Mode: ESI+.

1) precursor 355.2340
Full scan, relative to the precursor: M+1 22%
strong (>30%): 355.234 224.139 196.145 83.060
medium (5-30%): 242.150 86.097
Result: Best ion formula, uncertain: C17H31N4O4+. Eluted at 7.2 min. Collision energy 32.
Assigned peaks: m/z 83.060 C4H7N2+ | m/z 86.097 C5H12N+ | m/z 196.145 C10H18N3O+ | m/z 224.139 C11H18N3O2+ | m/z 242.150 C11H20N3O3+ | m/z 355.234 C17H31N4O4+ (precursor)

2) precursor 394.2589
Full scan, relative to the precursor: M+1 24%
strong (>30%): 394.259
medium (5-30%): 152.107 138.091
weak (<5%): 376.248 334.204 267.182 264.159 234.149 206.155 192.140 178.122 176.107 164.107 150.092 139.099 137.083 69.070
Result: Ion formula C22H36NO5+; adduct and structure open. Eluted at 7.0 min. Collision energy 32.
Assigned peaks: m/z 138.091 C8H12NO+ | m/z 152.107 C9H14NO+ | m/z 164.107 C10H14NO+ | m/z 178.122 C11H16NO+ | m/z 206.155 C13H20NO+ | m/z 234.149 C14H20NO2+ | m/z 376.248 C22H34NO4+ | m/z 394.259 C22H36NO5+ (precursor)

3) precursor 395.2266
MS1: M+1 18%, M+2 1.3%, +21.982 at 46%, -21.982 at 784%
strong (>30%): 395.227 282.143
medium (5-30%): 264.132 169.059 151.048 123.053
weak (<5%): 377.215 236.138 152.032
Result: Ion C17H32N4NaO5+, likely [M+Na]+ of C17H32N4O5; structure open. Eluted at 7.2 min. Collision energy 32.
Assigned peaks: m/z 123.053 C4H8N2NaO+ | m/z 151.048 C5H8N2NaO2+ | m/z 152.032 C5H7NNaO3+ | m/z 169.059 C5H10N2NaO3+ | m/z 236.138 C10H19N3NaO2+ | m/z 264.132 C11H19N3NaO3+ | m/z 282.143 C11H21N3NaO4+ | m/z 395.227 C17H32N4NaO5+ (precursor)

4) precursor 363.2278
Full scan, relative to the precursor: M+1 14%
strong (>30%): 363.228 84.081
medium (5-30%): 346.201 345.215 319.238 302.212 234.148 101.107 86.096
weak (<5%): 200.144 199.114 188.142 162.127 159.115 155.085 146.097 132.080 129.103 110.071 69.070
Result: Ion formula C20H31N2O4+; adduct and structure open. Eluted at 7.0 min. Collision energy 32.
Assigned peaks: m/z 84.081 C5H10N+ | m/z 86.096 C5H12N+ | m/z 101.107 C5H13N2+ | m/z 129.103 C6H13N2O+ | m/z 146.097 C10H12N+ | m/z 155.085 C12H11+ | m/z 200.144 C14H18N+ | m/z 234.148 C14H20NO2+ | m/z 302.212 C19H28NO2+ | m/z 319.238 C19H31N2O2+ | m/z 346.201 C20H28NO4+ | m/z 363.228 C20H31N2O4+ (precursor)

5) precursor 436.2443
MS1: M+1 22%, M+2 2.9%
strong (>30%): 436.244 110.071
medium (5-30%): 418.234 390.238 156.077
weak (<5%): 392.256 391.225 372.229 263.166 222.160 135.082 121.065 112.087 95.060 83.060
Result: Ion C22H34N3O6+, likely [M+H]+ of C22H33N3O6; structure open. Class: Carboxylic acids and derivatives. Eluted at 7.0 min. Collision energy 32.
Assigned peaks: m/z 83.060 C4H7N2+ | m/z 95.060 C5H7N2+ | m/z 110.071 C5H8N3+ | m/z 112.087 C5H10N3+ | m/z 156.077 C6H10N3O2+ | m/z 222.160 C12H20N3O+ | m/z 372.229 C21H30N3O3+ | m/z 390.238 C21H32N3O4+ | m/z 392.256 C21H34N3O4+ | m/z 418.234 C22H32N3O5+ | m/z 436.244 C22H34N3O6+ (precursor)

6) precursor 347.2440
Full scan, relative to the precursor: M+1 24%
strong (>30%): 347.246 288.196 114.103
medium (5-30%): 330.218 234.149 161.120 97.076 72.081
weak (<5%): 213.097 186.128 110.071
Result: Formula only (level 4): ion C19H31N4O2+; adduct uncertain. Eluted at 7.1 min. Collision energy 32.
Assigned peaks: m/z 72.081 C4H10N+ | m/z 97.076 C5H9N2+ | m/z 110.071 C5H8N3+ | m/z 114.103 C5H12N3+ | m/z 186.128 C13H16N+ | m/z 234.149 C14H20NO2+ | m/z 288.196 C18H26NO2+ | m/z 330.218 C19H28N3O2+ | m/z 347.246 C19H31N4O2+ (precursor)

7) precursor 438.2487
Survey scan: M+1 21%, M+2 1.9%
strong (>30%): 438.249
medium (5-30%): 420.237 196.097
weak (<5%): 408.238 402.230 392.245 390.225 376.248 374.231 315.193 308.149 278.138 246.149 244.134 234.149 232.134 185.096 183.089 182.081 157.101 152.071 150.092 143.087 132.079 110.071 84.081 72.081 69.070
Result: Ion formula C23H36NO7+; adduct and structure open. Eluted at 7.1 min. Collision energy 32.
Assigned peaks: m/z 69.070 C5H9+ | m/z 72.081 C4H10N+ | m/z 84.081 C5H10N+ | m/z 150.092 C9H12NO+ | m/z 152.071 C8H10NO2+ | m/z 157.101 C12H13+ | m/z 182.081 C9H12NO3+ | m/z 183.089 C9H13NO3+• | m/z 185.096 C13H13O+ | m/z 196.097 C10H14NO3+ | m/z 232.134 C14H18NO2+ | m/z 234.149 C14H20NO2+ | m/z 244.134 C15H18NO2+ | m/z 246.149 C15H20NO2+ | m/z 308.149 C16H22NO5+ | m/z 376.248 C22H34NO4+ | m/z 392.245 C22H34NO5+ | m/z 408.238 C22H34NO6+ | m/z 420.237 C23H34NO6+ | m/z 438.249 C23H36NO7+ (precursor)

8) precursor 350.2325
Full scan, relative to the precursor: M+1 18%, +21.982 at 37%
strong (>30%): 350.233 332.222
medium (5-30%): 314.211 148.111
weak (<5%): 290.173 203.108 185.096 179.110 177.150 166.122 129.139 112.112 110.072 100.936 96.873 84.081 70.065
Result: Ion formula C20H32NO4+; adduct and structure open. Eluted at 7.1 min. Collision energy 32.
Assigned peaks: m/z 70.065 C4H8N+ | m/z 84.081 C5H10N+ | m/z 112.112 C7H14N+ | m/z 166.122 C10H16NO+ | m/z 185.096 C13H13O+ | m/z 332.222 C20H30NO3+ | m/z 350.233 C20H32NO4+ (precursor)

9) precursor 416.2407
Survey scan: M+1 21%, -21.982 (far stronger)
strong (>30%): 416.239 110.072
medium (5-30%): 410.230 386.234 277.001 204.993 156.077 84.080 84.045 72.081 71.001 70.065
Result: Ion formula C22H35NNaO5+; adduct and structure open. This ion alone may not settle the call. Eluted at 7.0 min. Collision energy 32.
Assigned peaks: m/z 70.065 C4H8N+ | m/z 72.081 C4H10N+ | m/z 84.045 C4H6NO+ | m/z 84.080 C5H10N+ | m/z 416.239 C22H35NNaO5+ (precursor)

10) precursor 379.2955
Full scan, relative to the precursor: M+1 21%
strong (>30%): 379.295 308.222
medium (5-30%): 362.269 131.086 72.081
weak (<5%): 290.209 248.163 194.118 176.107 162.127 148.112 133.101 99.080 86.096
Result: Best ion formula, uncertain: C22H39N2O3+. Eluted at 7.2 min. Collision energy 32.
Assigned peaks: m/z 72.081 C4H10N+ | m/z 131.086 C10H11+ | m/z 133.101 C10H13+ | m/z 148.112 C10H14N+ | m/z 162.127 C11H16N+ | m/z 176.107 C11H14NO+ | m/z 194.118 C11H16NO2+ | m/z 308.222 C18H30NO3+ | m/z 362.269 C22H36NO3+ | m/z 379.295 C22H39N2O3+ (precursor)

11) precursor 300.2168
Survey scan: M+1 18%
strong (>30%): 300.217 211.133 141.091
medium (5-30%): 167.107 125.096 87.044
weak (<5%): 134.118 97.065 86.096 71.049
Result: Ion formula C16H30NO4+; adduct and structure open. Eluted at 7.0 min. Collision energy 32.
Assigned peaks: m/z 71.049 C4H7O+ | m/z 86.096 C5H12N+ | m/z 87.044 C4H7O2+ | m/z 125.096 C8H13O+ | m/z 141.091 C8H13O2+ | m/z 167.107 C10H15O2+ | m/z 211.133 C12H19O3+ | m/z 300.217 C16H30NO4+ (precursor)

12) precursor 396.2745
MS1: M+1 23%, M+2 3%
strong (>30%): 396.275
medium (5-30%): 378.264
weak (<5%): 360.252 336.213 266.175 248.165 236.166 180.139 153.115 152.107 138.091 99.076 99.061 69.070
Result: Ion formula C22H38NO5+; adduct and structure open. Eluted at 7.2 min. Collision energy 32.
Assigned peaks: m/z 69.070 C5H9+ | m/z 138.091 C8H12NO+ | m/z 152.107 C9H14NO+ | m/z 180.139 C11H18NO+ | m/z 236.166 C14H22NO2+ | m/z 248.165 C15H22NO2+ | m/z 266.175 C15H24NO3+ | m/z 360.252 C22H34NO3+ | m/z 378.264 C22H36NO4+ | m/z 396.275 C22H38NO5+ (precursor)

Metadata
Organism: Homo sapiens
Acquired on: Thermo Q Exactive HF-X Orbitrap
Study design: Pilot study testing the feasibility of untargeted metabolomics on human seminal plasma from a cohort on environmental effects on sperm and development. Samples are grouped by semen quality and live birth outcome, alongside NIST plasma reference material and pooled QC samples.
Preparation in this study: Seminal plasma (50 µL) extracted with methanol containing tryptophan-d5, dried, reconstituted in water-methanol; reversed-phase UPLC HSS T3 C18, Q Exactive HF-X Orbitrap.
Run details: birth outcome: Live birth; material: seminal plasma; clinical group: low semen quality; seminal quality: LSQ
Data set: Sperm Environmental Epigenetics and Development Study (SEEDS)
